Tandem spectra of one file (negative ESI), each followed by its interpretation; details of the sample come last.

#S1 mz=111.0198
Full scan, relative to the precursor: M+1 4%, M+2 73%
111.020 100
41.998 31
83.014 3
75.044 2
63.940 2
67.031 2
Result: Likely formula C4H4N2O2 ([M-H]-, ion C4H3N2O2-). Confidence 0.95. Eluted at 1.5 min. Collision energy 30.
Peak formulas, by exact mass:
41.998 = CNO- (C3H3NO lost)
67.031 = C3H3N2- (CO2 lost)
111.020 = precursor
Structure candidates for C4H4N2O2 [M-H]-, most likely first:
Uracil, O=c1cc[nH]c(=O)[nH]1 0.08
3H-imidazole-4-carboxylic acid, O=C(O)c1c[nH]cn1 0.05
4-diazobut-2-enoic acid, [N-]=[N+]=CC=CC(=O)O 0.04
something else 0.83

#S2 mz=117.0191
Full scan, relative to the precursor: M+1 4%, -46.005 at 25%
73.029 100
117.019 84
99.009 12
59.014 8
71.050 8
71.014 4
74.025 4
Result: Ion formula C4H5O4-; adduct and structure open. Confidence 1.00. Eluted at 1.5 min. Collision energy 30.
Peak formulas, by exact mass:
59.014 = C2H3O2- (C2H2O2 lost)
71.014 = C3H3O2- (CH2O2 lost)
73.029 = C3H5O2- (CO2 lost)
99.009 = C4H3O3- (H2O lost)
117.019 = precursor

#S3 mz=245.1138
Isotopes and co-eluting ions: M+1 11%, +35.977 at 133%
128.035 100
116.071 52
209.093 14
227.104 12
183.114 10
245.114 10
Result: Ion formula C10H17N2O5-; adduct and structure open. Class: Carboxylic acids and derivatives. Confidence 1.00. Eluted at 1.5 min. Collision energy 30.
Peak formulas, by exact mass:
116.071 = C5H10NO2-
128.035 = C5H6NO3-
183.114 = C9H15N2O2- (CH2O3 lost)
209.093 = C10H13N2O3- (2 H2O lost)
227.104 = C10H15N2O4- (H2O lost)
245.114 = precursor

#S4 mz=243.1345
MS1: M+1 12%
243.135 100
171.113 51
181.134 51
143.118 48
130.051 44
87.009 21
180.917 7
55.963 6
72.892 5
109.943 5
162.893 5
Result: Likely formula C11H20N2O4 ([M-H]-, ion C11H19N2O4-). Confidence 0.99. Eluted at 1.5 min. Collision energy 30.
Peak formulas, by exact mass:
87.009 = C3H3O3-
130.051 = C5H8NO3-
143.118 = C7H15N2O-
171.113 = C8H15N2O2- (C3H4O2 lost)
181.134 = C10H17N2O- (CH2O3 lost)
243.135 = precursor
Structure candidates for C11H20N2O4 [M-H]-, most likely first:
CC(C)CC(N)C(=O)N1CC(O)CC1C(=O)O 0.30
isoleucyl-hydroxyproline, CCC(C)C(N)C(=O)N1CC(O)CC1C(=O)O 0.24
something else 0.46

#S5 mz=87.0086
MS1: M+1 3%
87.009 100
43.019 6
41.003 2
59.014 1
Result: Ion formula C3H3O3-; adduct and structure open. Confidence 1.00. Eluted at 1.5 min. Collision energy 30.
Peak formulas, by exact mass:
41.003 = C2HO- (CH2O2 lost)
43.019 = C2H3O- (CO2 lost)
59.014 = C2H3O2- (CO lost)
87.009 = precursor

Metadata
Organism: Mus musculus
Mass spectrometer: Thermo Orbitrap Exploris 120
Preparation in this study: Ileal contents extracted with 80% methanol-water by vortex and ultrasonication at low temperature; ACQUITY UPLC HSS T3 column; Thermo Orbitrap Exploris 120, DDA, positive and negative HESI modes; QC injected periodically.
Extract: 80% methanol-water
Treatment: sodium fluoride (gavage)
Time: 8 weeks
Strain: C57BL/6J
Dose: 24 mg/kg
Material: ileal contents
Project: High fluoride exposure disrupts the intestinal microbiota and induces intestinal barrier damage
